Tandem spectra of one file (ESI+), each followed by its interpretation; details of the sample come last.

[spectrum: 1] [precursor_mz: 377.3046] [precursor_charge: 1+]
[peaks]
71.0857, int 3752 (C5H11+)
99.0803, int 2252 (C6H11O+)
165.1271, int 2314 (C11H17O+)
261.2204, int 2656 (C18H29O+)
335.1885, int 3278
336.1918, int 2292
353.2002, int 2807
354.2033, int 2888
359.2938, int 2472 (C24H39O2+ loss of H2O)
377.3049, int 9999 (C24H41O3+ (precursor))
ID: The ion is C24H41O3+. tR 413 s.

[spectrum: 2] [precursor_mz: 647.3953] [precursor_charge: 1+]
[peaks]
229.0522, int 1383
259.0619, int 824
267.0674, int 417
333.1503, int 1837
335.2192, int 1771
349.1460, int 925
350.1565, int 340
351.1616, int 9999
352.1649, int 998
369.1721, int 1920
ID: Not annotated. tR 413 s.

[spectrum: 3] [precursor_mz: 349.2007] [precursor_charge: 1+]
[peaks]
69.0701, int 1456 (C5H9+)
81.0699, int 1094 (C6H9+)
95.0853, int 985 (C7H11+)
203.0697, int 970 (C12H11O3+)
221.0804, int 973 (C12H13O4+)
225.0751, int 853 (C11H13O5+)
275.1282, int 1554 (C16H19O4+ loss of C4H10O)
293.1371, int 9999 (C16H21O5+ loss of C4H8)
331.1902, int 870 (C20H27O4+ loss of H2O)
349.1977, int 1421 (C20H29O5+ (precursor))
ID: C20H29O5+; most likely C20H28O5 as [M+H]+. No structure assigned. tR 416 s.
Ranked candidates for C20H28O5 [M+H]+: CCCC(=O)C1=C(O)C(CC=C(C)C)=C(O)C(O)(CC=C(C)C)C1=O: 0.22; Isocohumulone, CC(C)=CCC(=O)C1(O)C(O)=C(C(=O)C(C)C)C(=O)C1CC=C(C)C: 0.13; none of these: 0.65

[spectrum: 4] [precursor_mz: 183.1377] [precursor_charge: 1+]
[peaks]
55.0547, int 1278 (C4H7+)
57.0703, int 1763 (C4H9+)
68.9973, int 1222 (C3HO2+)
71.0130, int 6855 (C3H3O2+)
81.0699, int 1791 (C6H9+)
95.0854, int 1232 (C7H11+ loss of C4H8O2)
99.0439, int 1473 (C5H7O2+ loss of C6H12)
113.0596, int 2790 (C6H9O2+ loss of C5H10)
127.0752, int 1028 (C7H11O2+ loss of C4H8)
183.1378, int 9999 (C11H19O2+ (precursor))
ID: The ion is C11H19O2+. tR 413 s.

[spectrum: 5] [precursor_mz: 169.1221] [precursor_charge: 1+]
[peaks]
55.0547, int 1307 (C4H7+)
57.0703, int 1404 (C4H9+)
67.0545, int 1462 (C5H7+)
68.9973, int 1505 (C3HO2+)
71.0130, int 7255 (C3H3O2+ loss of C7H14)
81.0700, int 2286 (C6H9+ loss of C4H8O2)
99.0440, int 1993 (C5H7O2+ loss of C5H10)
113.0596, int 3589 (C6H9O2+ loss of C4H8)
128.9506, int 1218
169.1221, int 9999 (C10H17O2+ (precursor))
ID: The ion is C10H17O2+. tR 410 s.

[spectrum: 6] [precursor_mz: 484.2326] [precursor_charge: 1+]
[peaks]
147.0801, int 414 (C10H11O+)
165.0907, int 1198 (C10H13O2+)
189.0909, int 900 (C12H13O2+)
207.1014, int 9999 (C12H15O3+)
208.1042, int 537
231.1015, int 1670 (C14H15O3+)
249.1117, int 2612 (C14H17O4+)
273.1115, int 384
ID: The ion is best explained as C27H34NO7+. tR 417 s.

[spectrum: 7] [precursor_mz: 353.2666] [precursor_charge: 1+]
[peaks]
67.0546, int 992 (C5H7+)
81.0700, int 1562 (C6H9+)
93.0698, int 655 (C7H9+)
95.0855, int 1257 (C7H11+)
107.0855, int 595 (C8H11+)
121.1009, int 593 (C9H13+)
135.1166, int 597 (C10H15+)
149.1323, int 555 (C11H17+)
261.2210, int 1412 (C18H29O+ loss of C3H8O3)
353.2660, int 9999 (C21H37O4+ (precursor))
ID: [M+H]+ of MG 18:3, C21H36O4; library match, given at the level the spectrum supports. Class: monoacylglycerol. tR 414 s.

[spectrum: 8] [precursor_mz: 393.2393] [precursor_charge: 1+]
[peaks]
57.0703, int 2317 (C4H9+)
71.0858, int 2438 (C5H11+)
81.0700, int 1543 (C6H9+)
83.0857, int 1240 (C6H11+)
85.1013, int 1577 (C6H13+)
95.0854, int 2351 (C7H11+)
97.1012, int 767 (C7H13+)
98.9841, int 3064 (H4O4P+)
109.1011, int 1444 (C8H13+)
155.0103, int 9999 (C3H8O5P+)
ID: The ion is C19H38O6P+. Likely class: Glycerophospholipids. tR 401 s.
Ranked candidates for C19H37O6P [M+H]+: CPA(16:0/0:0), CCCCCCCCCCCCCCCC(=O)OCC1COP(=O)(O)O1: 0.30; none of these: 0.70

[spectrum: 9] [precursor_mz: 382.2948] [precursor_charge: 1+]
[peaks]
56.0498, int 787 (C3H6N+)
74.0602, int 3750 (C3H8NO+)
81.0699, int 383
95.0853, int 929 (C7H11+)
102.0549, int 4113 (C4H8NO2+)
120.0653, int 9999 (C4H10NO3+)
341.1676, int 321
341.2062, int 4231
342.2083, int 475
ID: The ion is C22H40NO4+. tR 415 s.

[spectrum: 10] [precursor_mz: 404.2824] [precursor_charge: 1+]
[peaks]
56.0499, int 3554 (C3H6N+)
74.0238, int 3923 (C2H4NO2+)
75.0264, int 3220 (C3H7S+)
110.9715, int 645
166.0532, int 8691 (C5H12NO3S+)
284.2663, int 1082
294.2799, int 939 (C19H36NO+)
314.3599, int 647
340.2846, int 9999 (C20H38NO3+ loss of CH4OS)
404.2800, int 939 (C21H42NO4S+ (precursor))
ID: C21H42NO4S+; most likely C21H41NO4S as [M+H]+. No structure assigned. Likely class: Carboxylic acids and derivatives. tR 405 s.
Ranked candidates for C21H41NO4S [M+H]+: 2-(hexadecanoylamino)-4-methylsulfinylbutanoic acid, CCCCCCCCCCCCCCCC(=O)NC(CCS(C)=O)C(=O)O (in silico): 0.16; none of these: 0.84

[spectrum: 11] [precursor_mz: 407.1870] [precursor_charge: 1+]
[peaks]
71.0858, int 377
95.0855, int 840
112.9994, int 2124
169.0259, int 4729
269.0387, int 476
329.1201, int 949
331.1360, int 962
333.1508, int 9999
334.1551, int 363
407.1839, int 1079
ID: Not annotated. tR 422 s.

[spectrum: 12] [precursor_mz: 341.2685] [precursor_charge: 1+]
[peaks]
55.0547, int 4108 (C4H7+)
57.0704, int 3322 (C4H9+)
69.0701, int 9223 (C5H9+)
81.0700, int 6015 (C6H9+)
83.0856, int 9999 (C6H11+)
95.0854, int 6147 (C7H11+)
97.1011, int 8354 (C7H13+)
109.1011, int 4924 (C8H13+)
111.1167, int 2746 (C8H15+)
133.1009, int 2741 (C10H13+)
ID: The ion is C20H37O4+. Likely class: Fatty Acyls. tR 393 s.

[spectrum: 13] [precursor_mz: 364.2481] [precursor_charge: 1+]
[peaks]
86.0600, int 250 (C4H8NO+)
93.0698, int 254 (C7H9+)
166.0859, int 1217 (C9H12NO2+)
222.1484, int 1577 (C13H20NO2+)
236.1643, int 240 (C14H22NO2+)
248.1651, int 564 (C15H22NO2+)
294.1685, int 986 (C16H24NO4+ loss of C5H10)
318.2411, int 1583 (C20H32NO2+ loss of CH2O2)
346.2377, int 839 (C21H32NO3+ loss of H2O)
364.2482, int 9999 (C21H34NO4+ (precursor))
ID: C21H34NO4+; most likely C21H33NO4 as [M+H]+. No structure assigned. Likely class: Carboxylic acids and derivatives. tR 407 s.

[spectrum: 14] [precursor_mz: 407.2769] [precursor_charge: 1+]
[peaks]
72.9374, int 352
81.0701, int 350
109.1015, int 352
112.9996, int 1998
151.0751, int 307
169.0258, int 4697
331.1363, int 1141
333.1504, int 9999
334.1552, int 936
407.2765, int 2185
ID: Unassigned. tR 421 s.

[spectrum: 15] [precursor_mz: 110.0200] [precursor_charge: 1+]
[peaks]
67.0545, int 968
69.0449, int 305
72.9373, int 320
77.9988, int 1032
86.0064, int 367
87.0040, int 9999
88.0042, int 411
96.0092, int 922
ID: No confident match or formula. tR 422 s.

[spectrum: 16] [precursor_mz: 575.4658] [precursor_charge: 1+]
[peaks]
67.0545, int 7465 (C5H7+)
69.0700, int 1337 (C5H9+)
81.0699, int 9999 (C6H9+)
93.0699, int 1091 (C7H9+)
95.0855, int 8568 (C7H11+)
109.1014, int 4675 (C8H13+)
123.1161, int 1161 (C9H15+)
135.1166, int 2261 (C10H15+)
137.1320, int 1354 (C10H17+)
279.2311, int 5356 (C18H31O2+)
ID: Best ion formula, uncertain: C36H63O5+. Another ion of the same compound would help confirm this. tR 412 s.

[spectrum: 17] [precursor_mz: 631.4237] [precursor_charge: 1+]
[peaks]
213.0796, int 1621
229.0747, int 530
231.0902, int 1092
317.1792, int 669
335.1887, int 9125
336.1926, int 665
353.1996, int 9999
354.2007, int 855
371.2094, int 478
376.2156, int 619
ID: Not annotated. tR 412 s.

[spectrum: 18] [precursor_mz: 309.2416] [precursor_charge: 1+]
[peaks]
67.0545, int 4458 (C5H7+)
69.0702, int 4917 (C5H9+)
81.0699, int 7519 (C6H9+)
83.0854, int 7006 (C6H11+)
95.0854, int 5454 (C7H11+)
109.0646, int 6894 (C7H9O+)
137.0597, int 4646
167.1431, int 7489
277.2156, int 9999
309.2400, int 4572 (C19H33O3+ (precursor))
ID: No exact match. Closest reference: MG 16:1 ([M+H-H2O]+ 311.2581), shifted by -2.0157 (-H2). 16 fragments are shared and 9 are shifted. That gives C19H33O3+. The formula is firmer than the structure. tR 399 s.

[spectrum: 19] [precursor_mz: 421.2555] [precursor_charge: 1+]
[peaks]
67.0545, int 193 (C5H7+)
81.0700, int 853 (C6H9+)
95.0854, int 918 (C7H11+)
109.1007, int 489 (C8H13+)
123.1165, int 146 (C9H15+)
301.2132, int 878 (C18H30NaO2+)
307.1869, int 414 (C16H28NaO4+)
361.2336, int 2280 (C20H34NaO4+ loss of C2H4O2)
362.2375, int 168
421.2548, int 9999 (C22H38NaO6+ (precursor))
ID: C22H38NaO6+; most likely C22H38O6 as [M+Na]+. No structure assigned. tR 406 s.

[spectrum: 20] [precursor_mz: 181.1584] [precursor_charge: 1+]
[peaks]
67.0545, int 2539 (C5H7+)
81.0699, int 8857 (C6H9+)
83.0856, int 4719 (C6H11+ loss of C6H10O)
93.0698, int 2347 (C7H9+ loss of C5H12O)
95.0854, int 4301 (C7H11+ loss of C5H10O)
107.0854, int 3752 (C8H11+ loss of C4H10O)
116.9718, int 4165
121.1011, int 4284 (C9H13+ loss of C3H8O)
163.1480, int 5732 (C12H19+ loss of H2O)
181.1584, int 9999 (C12H21O+ (precursor))
ID: The ion is C12H21O+. tR 410 s.

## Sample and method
Source given for the study: C57BL/6N
Instrument: Q Exactive
Study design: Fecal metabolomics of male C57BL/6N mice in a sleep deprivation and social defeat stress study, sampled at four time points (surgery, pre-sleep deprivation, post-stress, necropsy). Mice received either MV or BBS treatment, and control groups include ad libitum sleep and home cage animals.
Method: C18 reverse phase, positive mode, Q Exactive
Material: control food
Extract: methanol-water (1:1)
Time: pre sleep deprivation
Latitude and longitude as deposited: 42.06 N, 87.67 W
Project: ONR Primary - Stool
Keywords: sleep, GNPS, ONR, Stool, Metabolomics
Repository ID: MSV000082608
